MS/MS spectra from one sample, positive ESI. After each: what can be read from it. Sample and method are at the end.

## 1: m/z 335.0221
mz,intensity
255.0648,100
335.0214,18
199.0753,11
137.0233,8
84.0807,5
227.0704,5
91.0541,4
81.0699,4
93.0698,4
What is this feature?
Ion C15H11O7S+, likely [M+H]+ of C15H10O7S; structure open. Likely class: Isoflavonoids. Estimated probability 0.95. Eluted at 276 s.
Annotated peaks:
  91.0541: C7H7+
  137.0233: C7H5O3+ loss of C8H6O4S
  199.0753: C13H11O2+ loss of C2O5S
  227.0704: C14H11O3+ loss of CO4S
  255.0648: C15H11O4+ loss of SO3
  335.0214: C15H11O7S+ precursor
Chance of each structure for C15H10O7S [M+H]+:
  [3-(4-hydroxyphenyl)-4-oxochromen-7-yl] hydrogen sulfate, O=c1c(-c2ccc(O)cc2)coc2cc(OS(=O)(=O)O)ccc12 (0.19)
  Daidzein 4'-sulfate, O=c1c(-c2ccc(OS(=O)(=O)O)cc2)coc2cc(O)ccc12 (0.12)
  none of these (0.69)

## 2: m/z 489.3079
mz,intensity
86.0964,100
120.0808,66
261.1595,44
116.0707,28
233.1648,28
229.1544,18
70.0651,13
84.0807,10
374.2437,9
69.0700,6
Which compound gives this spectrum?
Ion C26H41N4O5+, likely [M+H]+ of C26H40N4O5; structure open. Likely class: Polypeptides. Estimated probability 0.99. Eluted at 275 s.
Annotated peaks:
  69.0700: C5H9+
  70.0651: C4H8N+
  84.0807: C5H10N+
  86.0964: C5H12N+
  116.0707: C5H10NO2+
  120.0808: C8H10N+
  229.1544: C11H21N2O3+
  233.1648: C14H21N2O+
  261.1595: C15H21N2O2+
  374.2437: C21H32N3O3+ loss of C5H9NO2
Chance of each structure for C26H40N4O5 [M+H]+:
  CCC(C)C(N)C(=O)NC(Cc1ccccc1)C(=O)NC(C(=O)N1CCCC1C(=O)O)C(C)CC (in silico) (0.09)
  CCC(C)C(N)C(=O)NC(Cc1ccccc1)C(=O)NC(CC(C)C)C(=O)N1CCCC1C(=O)O (in silico) (0.03)
  CCC(C)C(NC(=O)C(Cc1ccccc1)NC(=O)C(N)CC(C)C)C(=O)N1CCCC1C(=O)O (in silico) (0.03)
  none of these (0.85)

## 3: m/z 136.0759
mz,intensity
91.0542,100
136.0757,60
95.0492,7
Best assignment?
Ion formula C8H10NO+; adduct and structure open. Possibly formed in the source. Estimated probability 1.00. Eluted at 274 s.
Annotated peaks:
  91.0542: C7H7+ loss of CH3NO
  95.0492: C6H7O+ loss of C2H3N
  136.0757: C8H10NO+ precursor

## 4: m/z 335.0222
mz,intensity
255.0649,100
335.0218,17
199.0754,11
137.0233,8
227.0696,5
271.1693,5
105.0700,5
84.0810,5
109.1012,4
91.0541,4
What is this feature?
Ion C15H11O7S+, likely [M+H]+ of C15H10O7S; structure open. Estimated probability 0.99. Eluted at 272 s.
Annotated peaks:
  91.0541: C7H7+
  137.0233: C7H5O3+ loss of C8H6O4S
  199.0754: C13H11O2+ loss of C2O5S
  227.0696: C14H11O3+ loss of CO4S
  255.0649: C15H11O4+ loss of SO3
  335.0218: C15H11O7S+ precursor

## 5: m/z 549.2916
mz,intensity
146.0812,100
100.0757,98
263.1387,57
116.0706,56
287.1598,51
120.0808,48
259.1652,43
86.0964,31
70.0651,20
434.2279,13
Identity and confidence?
Ion C27H41N4O8+, likely [M+H]+ of C27H40N4O8; structure open. Likely class: Carboxylic acids and derivatives. Estimated probability 0.98. Eluted at 270 s.
Annotated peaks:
  70.0651: C4H8N+
  86.0964: C5H12N+
  100.0757: C5H10NO+
  116.0706: C5H10NO2+
  120.0808: C8H10N+
  146.0812: C6H12NO3+
  259.1652: C12H23N2O4+
  263.1387: C14H19N2O3+
  287.1598: C13H23N2O5+
  434.2279: C22H32N3O6+ loss of C5H9NO2

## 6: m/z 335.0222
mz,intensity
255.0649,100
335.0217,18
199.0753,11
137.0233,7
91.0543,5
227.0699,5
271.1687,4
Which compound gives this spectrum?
Ion C15H11O7S+, likely [M+H]+ of C15H10O7S; structure open. Likely class: Isoflavonoids. Estimated probability 0.96. Eluted at 268 s.
Annotated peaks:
  91.0543: C7H7+
  137.0233: C7H5O3+ loss of C8H6O4S
  199.0753: C13H11O2+ loss of C2O5S
  227.0699: C14H11O3+ loss of CO4S
  255.0649: C15H11O4+ loss of SO3
  335.0217: C15H11O7S+ precursor
Chance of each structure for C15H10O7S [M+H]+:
  [3-(4-hydroxyphenyl)-4-oxochromen-7-yl] hydrogen sulfate, O=c1c(-c2ccc(O)cc2)coc2cc(OS(=O)(=O)O)ccc12 (0.19)
  Daidzein 4'-sulfate, O=c1c(-c2ccc(OS(=O)(=O)O)cc2)coc2cc(O)ccc12 (0.12)
  none of these (0.69)

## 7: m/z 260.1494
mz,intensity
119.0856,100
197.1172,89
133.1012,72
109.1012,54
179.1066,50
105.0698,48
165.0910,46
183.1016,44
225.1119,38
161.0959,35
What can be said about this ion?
Ion formula C12H22NO5+; adduct and structure open. Estimated probability 1.00. Eluted at 275 s.
Annotated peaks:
  105.0698: C8H9+ loss of C4H13NO5
  109.1012: C8H13+ loss of C4H9NO5
  119.0856: C9H11+ loss of C3H11NO5
  133.1012: C10H13+ loss of C2H9NO5
  161.0959: C11H13O+ loss of CH9NO4
  165.0910: C10H13O2+ loss of C2H9NO3
  179.1066: C11H15O2+ loss of CH7NO3
  183.1016: C10H15O3+ loss of C2H7NO2
  197.1172: C11H17O3+ loss of CH5NO2
  225.1119: C12H17O4+ loss of H2O + NH3

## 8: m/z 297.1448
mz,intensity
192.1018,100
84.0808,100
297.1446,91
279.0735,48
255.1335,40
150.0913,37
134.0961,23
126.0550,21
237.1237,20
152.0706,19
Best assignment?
Ion C14H21N2O5+, likely [M+H]+ of C14H20N2O5; structure open. Likely class: Carboxylic acids and derivatives. Estimated probability 0.95. Eluted at 273 s.
Annotated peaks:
  84.0808: C5H10N+
  126.0550: C6H8NO2+ loss of C8H13NO3
  134.0961: C9H12N+ loss of C5H9NO5
  150.0913: C9H12NO+ loss of C5H9NO4
  152.0706: C8H10NO2+ loss of C6H11NO3
  192.1018: C11H14NO2+ loss of C3H7NO3
  237.1237: C12H17N2O3+ loss of C2H4O2
  255.1335: C12H19N2O4+ loss of C2H2O
  297.1446: C14H21N2O5+ precursor
Chance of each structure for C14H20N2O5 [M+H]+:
  CC(=O)NC(CCCCNCC(=O)c1ccco1)C(=O)O (in silico) (0.11)
  CC(=O)NC(CCCCn1cc(O)c(=O)cc1C)C(=O)O (in silico) (0.03)
  none of these (0.86)

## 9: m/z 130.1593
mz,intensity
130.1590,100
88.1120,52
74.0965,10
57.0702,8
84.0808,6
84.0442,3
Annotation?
Ion formula C8H20N+; adduct and structure open. Likely class: Organonitrogen compounds. Estimated probability 1.00. Eluted at 270 s.
Annotated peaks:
  57.0702: C4H9+ loss of C4H11N
  74.0965: C4H12N+ loss of C4H8
  88.1120: C5H14N+ loss of C3H6
  130.1590: C8H20N+ precursor

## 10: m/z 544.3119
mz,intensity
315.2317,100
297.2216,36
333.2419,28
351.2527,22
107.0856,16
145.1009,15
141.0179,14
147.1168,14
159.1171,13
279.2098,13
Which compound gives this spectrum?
Ion C27H46NO10+, likely [M+NH4]+ of C27H42O10; structure open. Likely class: Steroids and steroid derivatives. Estimated probability 0.99. Eluted at 270 s.
Annotated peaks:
  107.0856: C8H11+
  141.0179: C6H5O4+
  145.1009: C11H13+
  147.1168: C11H15+
  159.1171: C12H15+
  279.2098: C21H27+
  297.2216: C21H29O+
  315.2317: C21H31O2+
  333.2419: C21H33O3+
  351.2527: C21H35O4+ loss of C6H11NO6

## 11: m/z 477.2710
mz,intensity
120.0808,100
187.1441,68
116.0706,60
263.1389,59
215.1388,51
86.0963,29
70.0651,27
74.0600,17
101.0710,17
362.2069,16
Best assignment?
Ion C24H37N4O6+, likely [M+H]+ of C24H36N4O6; structure open. Likely class: Polypeptides. Estimated probability 1.00. Eluted at 269 s.
Annotated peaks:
  70.0651: C4H8N+
  74.0600: C3H8NO+
  86.0963: C5H12N+
  101.0710: C4H9N2O+
  116.0706: C5H10NO2+
  120.0808: C8H10N+
  187.1441: C9H19N2O2+
  215.1388: C10H19N2O3+
  263.1389: C14H19N2O3+
  362.2069: C19H28N3O4+ loss of C5H9NO2
Chance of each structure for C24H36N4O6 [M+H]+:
  CCC(C)C(NC(=O)C(N)C(C)O)C(=O)NC(Cc1ccccc1)C(=O)N1CCCC1C(=O)O (in silico) (0.19)
  CC(C)CC(NC(=O)C(N)C(C)O)C(=O)NC(Cc1ccccc1)C(=O)N1CCCC1C(=O)O (in silico) (0.03)
  none of these (0.78)

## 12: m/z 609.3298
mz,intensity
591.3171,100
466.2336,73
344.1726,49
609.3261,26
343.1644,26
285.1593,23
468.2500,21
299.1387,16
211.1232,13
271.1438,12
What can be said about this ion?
Ion C33H45N4O7+, likely [M+H]+ of C33H44N4O7; structure open. Likely class: Tetrapyrroles and derivatives. Estimated probability 0.94. Eluted at 271 s.
Annotated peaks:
  211.1232: C14H15N2+
  271.1438: C16H19N2O2+
  285.1593: C17H21N2O2+
  299.1387: C17H19N2O3+
  343.1644: C19H23N2O4+
  344.1726: C19H24N2O4+•
  466.2336: C26H32N3O5+ loss of C7H13NO2
  468.2500: C26H34N3O5+ loss of C7H11NO2
  591.3171: C33H43N4O6+ loss of H2O
  609.3261: C33H45N4O7+ precursor

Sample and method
Species: Mus musculus
Instrument: Q Exactive
This injection: strain: C57BL/6J; method: Q Exactive; material: feces
Project: Hyperglycemic Gut Antibiotic Resilience
